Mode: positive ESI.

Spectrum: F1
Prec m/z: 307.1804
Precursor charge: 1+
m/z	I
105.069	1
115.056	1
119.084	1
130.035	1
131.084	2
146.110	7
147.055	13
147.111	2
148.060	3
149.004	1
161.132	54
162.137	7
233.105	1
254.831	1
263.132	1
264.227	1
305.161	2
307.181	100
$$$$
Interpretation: Putatively Fenazaquin (C20H22N2O, [M+H]+): CC(C)(C)c1ccc(CCOc2ncnc3ccccc23)cc1. Belongs to Organoheterocyclic compounds > Diazanaphthalenes. Retention 8.2 min.
Peak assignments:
- 105.069 C8H9+
- 119.084 C9H11+ loss of C11H12N2O
- 131.084 C10H11+ loss of C10H12N2O
- 147.055 C8H7N2O+ (*Oc1ncnc2ccccc12)
- 161.132 C12H17+ (*CCc1ccc(C(C)(C)C)cc1)
- 307.181 C20H23N2O+ (precursor)

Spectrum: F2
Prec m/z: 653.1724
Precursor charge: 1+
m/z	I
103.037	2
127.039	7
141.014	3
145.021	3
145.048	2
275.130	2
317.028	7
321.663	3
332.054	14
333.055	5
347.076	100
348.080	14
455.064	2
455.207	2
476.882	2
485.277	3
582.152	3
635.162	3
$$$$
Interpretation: Composition C29H33O17+; not identified further. Estimated probability 1.00. Retention 3.0 min.
Peak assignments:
- 127.039 C6H7O3+
- 317.028 C15H9O8+
- 347.076 C17H15O8+

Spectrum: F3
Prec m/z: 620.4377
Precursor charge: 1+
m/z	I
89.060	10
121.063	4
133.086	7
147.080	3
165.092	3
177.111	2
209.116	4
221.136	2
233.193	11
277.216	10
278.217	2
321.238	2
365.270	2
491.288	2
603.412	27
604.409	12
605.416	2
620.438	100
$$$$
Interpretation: Composition C32H62NO10+; not identified further. Likely class: Benzene and substituted derivatives. Estimated probability 0.99. Retention 8.9 min.
Peak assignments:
- 89.060 C4H9O2+
- 121.063 C8H9O+
- 133.086 C6H13O3+
- 147.080 C10H11O+
- 177.111 C8H17O4+
- 209.116 C12H17O3+
- 221.136 C10H21O5+
- 277.216 C18H29O2+
- 491.288 C24H43O10+ loss of C8H19N
- 603.412 C32H59O10+ loss of NH3
- 604.409 C31H58NO10+ loss of CH4
- 620.438 C32H62NO10+ (precursor)

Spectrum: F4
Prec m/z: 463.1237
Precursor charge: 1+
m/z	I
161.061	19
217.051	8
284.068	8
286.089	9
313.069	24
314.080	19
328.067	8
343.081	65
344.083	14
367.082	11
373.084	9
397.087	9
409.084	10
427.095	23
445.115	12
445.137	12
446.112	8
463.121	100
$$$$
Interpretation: Composition C22H23O11+; not identified further. Possibly formed in the source. Estimated probability 0.98. Retention 2.5 min.
Peak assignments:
- 217.051 C12H9O4+
- 313.069 C17H13O6+ loss of C5H10O5
- 343.081 C18H15O7+ loss of C4H8O4
- 367.082 C20H15O7+ loss of C2H8O4
- 397.087 C21H17O8+ loss of CH6O3
- 445.115 C22H21O10+ loss of H2O
- 463.121 C22H23O11+ (precursor)

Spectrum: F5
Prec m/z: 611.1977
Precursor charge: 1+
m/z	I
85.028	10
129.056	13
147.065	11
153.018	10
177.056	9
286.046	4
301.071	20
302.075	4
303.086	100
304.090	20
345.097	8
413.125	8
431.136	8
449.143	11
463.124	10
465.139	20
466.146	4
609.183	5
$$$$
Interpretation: Formula C28H34O15, ion [M+H]+. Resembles Hesperidin (OC1C(Oc2cc(O)c3c(c2)OC(c2ccc(OC)c(O)c2)CC3=O)OC(COC2OC(C)C(O)C(O)C2O)C(O)C1O) but not peak for peak; possibly an isomer. Could also be Neohesperidin (COc1ccc(C2CC(=O)c3c(O)cc(OC4OC(CO)C(O)C(O)C4OC4OC(C)C(O)C(O)C4O)cc3O2)cc1O). Class: Flavonoids. Retention 2.8 min.
Peak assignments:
- 85.028 C4H5O2+
- 129.056 C6H9O3+
- 147.065 C6H11O4+
- 153.018 C7H5O4+
- 177.056 C10H9O3+
- 303.086 C16H15O6+
- 345.097 C18H17O7+
- 449.143 C22H25O10+ loss of C6H10O5
- 465.139 C22H25O11+ loss of C6H10O4

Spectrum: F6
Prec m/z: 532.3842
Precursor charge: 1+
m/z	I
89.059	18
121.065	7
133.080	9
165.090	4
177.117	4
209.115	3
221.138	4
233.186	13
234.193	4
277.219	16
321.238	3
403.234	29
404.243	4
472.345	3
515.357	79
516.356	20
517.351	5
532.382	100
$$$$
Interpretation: Composition C28H54NO8+; not identified further. Likely class: Benzene and substituted derivatives. Estimated probability 1.00. Retention 8.7 min.
Peak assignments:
- 121.065 C8H9O+
- 165.090 C10H13O2+
- 403.234 C20H35O8+ loss of C8H19N
- 515.357 C28H51O8+ loss of NH3
- 516.356 C27H50NO8+ loss of CH4
- 532.382 C28H54NO8+ (precursor)

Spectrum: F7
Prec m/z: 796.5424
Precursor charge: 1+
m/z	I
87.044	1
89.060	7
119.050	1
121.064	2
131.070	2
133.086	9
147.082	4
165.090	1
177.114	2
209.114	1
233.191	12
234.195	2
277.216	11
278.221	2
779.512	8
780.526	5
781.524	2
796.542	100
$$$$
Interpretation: Composition C40H78NO14+; not identified further. Likely class: Benzene and substituted derivatives. Estimated probability 0.96. Retention 7.5 min.
Peak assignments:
- 87.044 C4H7O2+
- 89.060 C4H9O2+
- 119.050 C8H7O+
- 121.064 C8H9O+
- 131.070 C6H11O3+
- 133.086 C6H13O3+
- 165.090 C10H13O2+
- 233.191 C16H25O+
- 277.216 C18H29O2+
- 779.512 C40H75O14+ loss of NH3
- 796.542 C40H78NO14+ (precursor)

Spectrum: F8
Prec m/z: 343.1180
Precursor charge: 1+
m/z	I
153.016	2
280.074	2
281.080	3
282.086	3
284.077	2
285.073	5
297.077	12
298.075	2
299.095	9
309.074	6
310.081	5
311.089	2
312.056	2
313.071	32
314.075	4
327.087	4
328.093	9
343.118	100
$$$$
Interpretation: Level 3: C19H18O6 | [M+H]+ | Scutellarein tetramethyl ether or isomer | COc1ccc(-c2cc(=O)c3c(OC)c(OC)c(OC)cc3o2)cc1. Compound class: Phenylpropanoids and polyketides > Flavonoids. Retention 5.3 min.
Peak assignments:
- 281.080 C17H13O4+ loss of C2H6O2
- 285.073 C16H13O5+ loss of C3H6O
- 297.077 C17H13O5+ loss of C2H6O
- 309.074 C18H13O5+ loss of CH6O
- 311.089 C18H15O5+ loss of CH4O
- 313.071 C17H13O6+ loss of C2H6
- 327.087 C18H15O6+ loss of CH4
- 343.118 C19H19O6+ (precursor)

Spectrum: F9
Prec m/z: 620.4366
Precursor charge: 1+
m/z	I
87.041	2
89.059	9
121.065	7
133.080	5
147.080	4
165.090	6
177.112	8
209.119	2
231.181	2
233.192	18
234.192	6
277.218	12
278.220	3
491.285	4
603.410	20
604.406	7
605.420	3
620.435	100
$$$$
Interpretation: Composition C32H62NO10+; not identified further. Likely class: Benzene and substituted derivatives. Estimated probability 0.99. Retention 8.1 min.
Peak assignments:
- 89.059 C4H9O2+
- 121.065 C8H9O+
- 147.080 C10H11O+
- 165.090 C10H13O2+
- 177.112 C8H17O4+
- 277.218 C18H29O2+
- 491.285 C24H43O10+ loss of C8H19N
- 603.410 C32H59O10+ loss of NH3
- 604.406 C31H58NO10+ loss of CH4
- 620.435 C32H62NO10+ (precursor)

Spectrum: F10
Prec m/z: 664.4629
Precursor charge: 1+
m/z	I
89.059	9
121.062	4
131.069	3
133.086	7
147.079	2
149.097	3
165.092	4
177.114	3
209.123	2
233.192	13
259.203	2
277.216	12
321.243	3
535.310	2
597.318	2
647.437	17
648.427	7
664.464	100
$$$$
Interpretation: Composition C34H66NO11+; not identified further. Likely class: Benzene and substituted derivatives. Estimated probability 0.99. Retention 7.5 min.
Peak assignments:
- 89.059 C4H9O2+
- 131.069 C6H11O3+
- 133.086 C6H13O3+
- 147.079 C10H11O+
- 165.092 C10H13O2+
- 259.203 C18H27O+
- 277.216 C18H29O2+
- 321.243 C20H33O3+
- 535.310 C26H47O11+ loss of C8H19N
- 647.437 C34H63O11+ loss of NH3
- 648.427 C33H62NO11+ loss of CH4
- 664.464 C34H66NO11+ (precursor)

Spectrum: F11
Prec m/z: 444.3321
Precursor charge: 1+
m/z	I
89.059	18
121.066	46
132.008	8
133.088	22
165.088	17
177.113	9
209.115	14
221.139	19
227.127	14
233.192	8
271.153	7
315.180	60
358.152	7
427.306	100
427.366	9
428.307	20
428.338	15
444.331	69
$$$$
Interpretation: Composition C24H46NO6+; not identified further. Likely class: Benzene and substituted derivatives. Estimated probability 1.00. Retention 8.2 min.
Peak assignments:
- 121.066 C8H9O+
- 209.115 C12H17O3+
- 227.127 C12H19O4+
- 271.153 C14H23O5+ loss of C10H23NO
- 315.180 C16H27O6+ loss of C8H19N
- 427.306 C24H43O6+ loss of NH3
- 444.331 C24H46NO6+ (precursor)

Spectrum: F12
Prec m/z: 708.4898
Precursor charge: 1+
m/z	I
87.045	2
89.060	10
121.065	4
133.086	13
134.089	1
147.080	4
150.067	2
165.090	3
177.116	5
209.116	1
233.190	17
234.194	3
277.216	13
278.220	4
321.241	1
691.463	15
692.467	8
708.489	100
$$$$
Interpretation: Composition C36H70NO12+; not identified further. Estimated probability 0.98. Retention 7.5 min.
Peak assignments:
- 87.045 C4H7O2+
- 89.060 C4H9O2+
- 121.065 C8H9O+
- 133.086 C6H13O3+
- 147.080 C10H11O+
- 165.090 C10H13O2+
- 209.116 C12H17O3+
- 233.190 C16H25O+
- 277.216 C18H29O2+
- 321.241 C20H33O3+
- 691.463 C36H67O12+ loss of NH3
- 708.489 C36H70NO12+ (precursor)

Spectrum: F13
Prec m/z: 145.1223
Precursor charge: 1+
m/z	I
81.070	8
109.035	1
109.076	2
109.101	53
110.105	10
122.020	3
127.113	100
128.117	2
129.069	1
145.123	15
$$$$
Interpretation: C8H17O2+; most likely C8H16O2 as [M+H]+. No structure assigned. Estimated probability 0.85. Retention 2.0 min.
Chance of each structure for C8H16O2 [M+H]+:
- Tetrahydro-2,5-dimethyl-2H-pyranmethanol, CC1CCC(C)(CO)OC1 13%
- other 87%
Peak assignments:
- 81.070 C6H9+ loss of C2H8O2
- 109.101 C8H13+ loss of 2 H2O
- 127.113 C8H15O+ loss of H2O
- 145.123 C8H17O2+ (precursor)

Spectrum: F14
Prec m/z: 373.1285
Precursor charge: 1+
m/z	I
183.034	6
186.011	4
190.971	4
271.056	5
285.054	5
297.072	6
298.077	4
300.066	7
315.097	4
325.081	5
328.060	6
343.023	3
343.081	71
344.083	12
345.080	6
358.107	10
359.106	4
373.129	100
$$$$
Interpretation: C20H21O7+; most likely C20H20O7 as [M+H]+. No structure assigned. Likely class: Flavonoids. Estimated probability 0.99. Retention 5.7 min.
Chance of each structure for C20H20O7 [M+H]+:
- Tangeritin, COc1ccc(-c2cc(=O)c3c(OC)c(OC)c(OC)c(OC)c3o2)cc1 25%
- Auranetin, COc1ccc(-c2oc3c(OC)c(OC)c(OC)cc3c(=O)c2OC)cc1 5%
- 3,5,6,7,8-Pentamethoxyflavone, COc1c(OC)c(OC)c2c(=O)c(OC)c(-c3ccccc3)oc2c1OC 4%
- other 66%
Peak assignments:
- 297.072 C17H13O5+ loss of C3H8O2
- 343.081 C18H15O7+ loss of C2H6
- 373.129 C20H21O7+ (precursor)

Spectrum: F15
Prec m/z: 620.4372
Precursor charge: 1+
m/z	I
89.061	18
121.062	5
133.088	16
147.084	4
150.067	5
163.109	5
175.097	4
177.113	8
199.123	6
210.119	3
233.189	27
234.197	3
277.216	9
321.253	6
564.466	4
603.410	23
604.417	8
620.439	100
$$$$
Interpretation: Composition C32H62NO10+; not identified further. Likely class: Phenol ethers. Estimated probability 0.91. Retention 7.5 min.
Peak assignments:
- 89.061 C4H9O2+
- 175.097 C8H15O4+
- 177.113 C8H17O4+
- 233.189 C16H25O+
- 277.216 C18H29O2+
- 603.410 C32H59O10+ loss of NH3
- 620.439 C32H62NO10+ (precursor)

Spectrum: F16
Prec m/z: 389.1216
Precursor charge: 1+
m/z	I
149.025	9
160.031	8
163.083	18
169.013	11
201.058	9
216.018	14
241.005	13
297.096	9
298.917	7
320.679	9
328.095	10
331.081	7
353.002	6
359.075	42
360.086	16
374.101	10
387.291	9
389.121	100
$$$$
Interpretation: C20H21O8+; most likely C20H20O8 as [M+H]+. No structure assigned. Likely class: Flavonoids. Estimated probability 0.90. Retention 6.1 min.
Chance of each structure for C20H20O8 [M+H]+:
- 5-Demethylnobiletin, COc1ccc(-c2cc(=O)c3c(O)c(OC)c(OC)c(OC)c3o2)cc1OC 22%
- UNII-8YB4C23QVN, COc1ccc(-c2cc(=O)c3c(OC)c(OC)c(O)c(OC)c3o2)cc1OC 5%
- other 73%
Peak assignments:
- 169.013 C7H5O5+
- 201.058 C5H13O8+ loss of C15H8
- 297.096 C14H17O7+ loss of C6H4O
- 331.081 C17H15O7+ loss of C3H6O
- 359.075 C18H15O8+ loss of C2H6
- 389.121 C20H21O8+ (precursor)

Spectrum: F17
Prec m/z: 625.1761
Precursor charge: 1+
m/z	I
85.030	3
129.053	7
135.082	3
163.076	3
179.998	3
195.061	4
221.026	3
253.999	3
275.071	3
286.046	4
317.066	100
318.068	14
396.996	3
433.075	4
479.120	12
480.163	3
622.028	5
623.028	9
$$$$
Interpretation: C28H32O16, [M+H]+: isorhamnetin-3-O-rutinoside or an isomer (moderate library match). COc1cc(-c2oc3cc(O)cc(O)c3c(=O)c2OC2OC(COC3OC(C)C(O)C(O)C3O)C(O)C(O)C2O)ccc1O The isomer Isorhamnetin 3-O-neohesperidoside (COc1cc(-c2oc3cc(O)cc(O)c3c(=O)c2OC2OC(CO)C(O)C(O)C2OC2OC(C)C(O)C(O)C2O)ccc1O) fits about as well. Compound class: Phenylpropanoids and polyketides > Flavonoids. Retention 2.7 min.
Peak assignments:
- 85.030 C4H5O2+
- 129.053 C6H9O3+
- 317.066 C16H13O7+
- 479.120 C22H23O12+ loss of C6H10O4

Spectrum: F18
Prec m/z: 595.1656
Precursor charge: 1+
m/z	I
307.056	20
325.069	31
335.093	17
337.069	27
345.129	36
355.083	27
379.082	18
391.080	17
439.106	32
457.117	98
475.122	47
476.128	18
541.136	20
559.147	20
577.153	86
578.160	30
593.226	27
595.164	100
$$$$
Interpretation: Tentative: Vicenin 2 (C27H30O15, [M+H]+), O=c1cc(-c2ccc(O)cc2)oc2c(C3OC(CO)C(O)C(O)C3O)c(O)c(C3OC(CO)C(O)C(O)C3O)c(O)c12, or a close isomer. Class: Phenylpropanoids and polyketides > Flavonoids. Retention 1.8 min.
Peak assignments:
- 325.069 C18H13O6+
- 337.069 C19H13O6+
- 379.082 C14H19O12+
- 439.106 C16H23O14+ loss of C11H8O
- 457.117 C16H25O15+ loss of C11H6
- 475.122 C23H23O11+ loss of C4H8O4
- 541.136 C27H25O12+ loss of 3 H2O
- 559.147 C27H27O13+ loss of 2 H2O
- 577.153 C27H29O14+ loss of H2O
- 595.164 C27H31O15+ (precursor)

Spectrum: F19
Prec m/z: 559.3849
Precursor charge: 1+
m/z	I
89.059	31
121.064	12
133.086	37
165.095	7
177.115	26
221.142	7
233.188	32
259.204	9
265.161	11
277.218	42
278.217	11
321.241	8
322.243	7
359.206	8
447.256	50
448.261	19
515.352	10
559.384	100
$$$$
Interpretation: C30H55O9+; most likely C30H54O9 as [M+H]+. No structure assigned. Estimated probability 0.92. Retention 7.7 min.
Chance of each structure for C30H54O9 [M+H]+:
- Anapoe-X-114, CC(C)(C)CC(C)(C)c1ccc(OCCOCCOCCOCCOCCOCCOCCOCCO)cc1 46%
- other 54%
Peak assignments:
- 89.059 C4H9O2+
- 121.064 C8H9O+
- 133.086 C6H13O3+
- 233.188 C16H25O+
- 259.204 C18H27O+
- 265.161 C12H25O6+
- 321.241 C20H33O3+
- 359.206 C18H31O7+
- 447.256 C22H39O9+ loss of C8H16
- 515.352 C28H51O8+ loss of C2H4O
- 559.384 C30H55O9+ (precursor)

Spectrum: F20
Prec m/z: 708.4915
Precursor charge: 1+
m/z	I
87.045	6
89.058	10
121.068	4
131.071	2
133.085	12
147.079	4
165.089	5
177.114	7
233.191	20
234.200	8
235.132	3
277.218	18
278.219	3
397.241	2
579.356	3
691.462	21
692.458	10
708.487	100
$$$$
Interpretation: Composition C36H70NO12+; not identified further. Estimated probability 0.98. Retention 8.1 min.
Peak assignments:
- 87.045 C4H7O2+
- 89.058 C4H9O2+
- 131.071 C6H11O3+
- 133.085 C6H13O3+
- 147.079 C10H11O+
- 233.191 C16H25O+
- 235.132 C14H19O3+
- 277.218 C18H29O2+
- 397.241 C18H37O9+
- 691.462 C36H67O12+ loss of NH3
- 692.458 C35H66NO12+ loss of CH4
- 708.487 C36H70NO12+ (precursor)

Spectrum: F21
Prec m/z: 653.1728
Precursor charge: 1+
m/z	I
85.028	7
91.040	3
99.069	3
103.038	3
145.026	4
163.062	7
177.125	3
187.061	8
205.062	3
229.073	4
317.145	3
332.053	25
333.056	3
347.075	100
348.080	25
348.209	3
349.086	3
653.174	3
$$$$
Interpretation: Composition C29H33O17+; not identified further. Estimated probability 1.00. Retention 2.9 min.
Peak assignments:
- 85.028 C4H5O2+
- 187.061 C8H11O5+
- 347.075 C17H15O8+
- 653.174 C29H33O17+ (precursor)

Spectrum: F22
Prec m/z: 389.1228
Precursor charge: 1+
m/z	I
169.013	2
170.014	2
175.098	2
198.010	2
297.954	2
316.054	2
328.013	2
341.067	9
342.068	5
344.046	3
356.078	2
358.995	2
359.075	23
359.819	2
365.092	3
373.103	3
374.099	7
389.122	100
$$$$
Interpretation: C20H21O8+; most likely C20H20O8 as [M+H]+. No structure assigned. Likely class: Flavonoids. Estimated probability 0.92. Retention 6.1 min.
Peak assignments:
- 169.013 C7H5O5+
- 341.067 C18H13O7+ loss of C2H8O
- 359.075 C18H15O8+ loss of C2H6
- 389.122 C20H21O8+ (precursor)

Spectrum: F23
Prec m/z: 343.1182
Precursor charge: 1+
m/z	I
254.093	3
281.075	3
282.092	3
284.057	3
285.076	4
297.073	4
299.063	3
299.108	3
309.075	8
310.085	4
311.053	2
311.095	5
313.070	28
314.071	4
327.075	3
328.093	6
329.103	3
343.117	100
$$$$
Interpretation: C19H19O6+; most likely C19H18O6 as [M+H]+. No structure assigned. Estimated probability 0.93. Retention 5.3 min.
Peak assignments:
- 285.076 C16H13O5+ loss of C3H6O
- 297.073 C17H13O5+ loss of C2H6O
- 309.075 C18H13O5+ loss of CH6O
- 313.070 C17H13O6+ loss of C2H6
- 329.103 C18H17O6+ loss of CH2
- 343.117 C19H19O6+ (precursor)

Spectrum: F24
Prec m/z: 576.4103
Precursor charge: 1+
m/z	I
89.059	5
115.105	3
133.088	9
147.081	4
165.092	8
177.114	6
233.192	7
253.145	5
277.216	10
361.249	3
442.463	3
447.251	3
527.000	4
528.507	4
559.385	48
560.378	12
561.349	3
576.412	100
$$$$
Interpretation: Composition C30H58NO9+; not identified further. Likely class: Benzene and substituted derivatives. Estimated probability 1.00. Retention 7.4 min.
Peak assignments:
- 89.059 C4H9O2+
- 147.081 C10H11O+
- 165.092 C10H13O2+
- 277.216 C18H29O2+
- 559.385 C30H55O9+ loss of NH3
- 560.378 C29H54NO9+ loss of CH4
- 576.412 C30H58NO9+ (precursor)

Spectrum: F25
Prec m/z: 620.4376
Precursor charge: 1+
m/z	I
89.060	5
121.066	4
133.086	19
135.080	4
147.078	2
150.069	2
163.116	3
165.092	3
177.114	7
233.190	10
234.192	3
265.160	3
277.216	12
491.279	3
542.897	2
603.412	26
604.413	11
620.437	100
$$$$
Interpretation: Composition C32H62NO10+; not identified further. Likely class: Benzene and substituted derivatives. Estimated probability 0.99. Retention 7.5 min.
Peak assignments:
- 89.060 C4H9O2+
- 121.066 C8H9O+
- 133.086 C6H13O3+
- 135.080 C9H11O+
- 233.190 C16H25O+
- 265.160 C19H21O+
- 277.216 C18H29O2+
- 491.279 C24H43O10+ loss of C8H19N
- 603.412 C32H59O10+ loss of NH3
- 620.437 C32H62NO10+ (precursor)

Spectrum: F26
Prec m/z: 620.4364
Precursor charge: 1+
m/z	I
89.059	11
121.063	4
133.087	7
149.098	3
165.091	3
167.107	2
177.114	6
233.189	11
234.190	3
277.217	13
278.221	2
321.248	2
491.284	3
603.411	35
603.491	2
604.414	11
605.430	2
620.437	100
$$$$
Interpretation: Composition C32H62NO10+; not identified further. Likely class: Benzene and substituted derivatives. Estimated probability 0.99. Retention 9.0 min.
Peak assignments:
- 89.059 C4H9O2+
- 121.063 C8H9O+
- 165.091 C10H13O2+
- 167.107 C10H15O2+
- 233.189 C16H25O+
- 277.217 C18H29O2+
- 491.284 C24H43O10+ loss of C8H19N
- 603.411 C32H59O10+ loss of NH3
- 620.437 C32H62NO10+ (precursor)

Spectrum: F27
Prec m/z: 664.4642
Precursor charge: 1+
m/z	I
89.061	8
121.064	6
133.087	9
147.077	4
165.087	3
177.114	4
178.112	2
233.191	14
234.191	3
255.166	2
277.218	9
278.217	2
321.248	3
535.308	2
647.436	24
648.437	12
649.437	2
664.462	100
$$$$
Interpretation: Composition C34H66NO11+; not identified further. Likely class: Benzene and substituted derivatives. Estimated probability 0.99. Retention 8.1 min.
Peak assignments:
- 89.061 C4H9O2+
- 121.064 C8H9O+
- 233.191 C16H25O+
- 535.308 C26H47O11+ loss of C8H19N
- 647.436 C34H63O11+ loss of NH3
- 664.462 C34H66NO11+ (precursor)

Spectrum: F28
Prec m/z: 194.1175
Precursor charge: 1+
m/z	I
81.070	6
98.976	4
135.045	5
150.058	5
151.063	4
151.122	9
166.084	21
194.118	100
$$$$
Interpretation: C11H16NO2+; most likely C11H15NO2 as [M+H]+. No structure assigned. Estimated probability 0.95. Retention 5.5 min.
Peak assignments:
- 81.070 C6H9+ loss of C5H7NO2
- 135.045 C8H7O2+ loss of C3H9N
- 166.084 C9H12NO2+ loss of C2H4
- 194.118 C11H16NO2+ (precursor)

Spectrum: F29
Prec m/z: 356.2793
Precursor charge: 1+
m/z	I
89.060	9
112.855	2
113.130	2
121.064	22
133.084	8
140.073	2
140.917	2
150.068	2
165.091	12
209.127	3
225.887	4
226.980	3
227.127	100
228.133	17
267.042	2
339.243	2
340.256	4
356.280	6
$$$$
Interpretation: C20H38NO4+; most likely C20H34O4 as [M+NH4]+. No structure assigned. Likely class: Benzene and substituted derivatives. Estimated probability 0.98. Retention 7.5 min.
Chance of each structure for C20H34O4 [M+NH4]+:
- CC(C)(C)CC(C)(C)c1ccc(OCCOCCOCCO)cc1 56%
- other 44%
Peak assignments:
- 121.064 C8H9O+
- 165.091 C10H13O2+ loss of C10H25NO2
- 227.127 C12H19O4+ loss of C8H19N
- 356.280 C20H38NO4+ (precursor)

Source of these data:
Sample origin: Citrus sinensis
Mass spectrometer: maXis 4G
Extract: ethanol (100%)
Material: leaf
Study: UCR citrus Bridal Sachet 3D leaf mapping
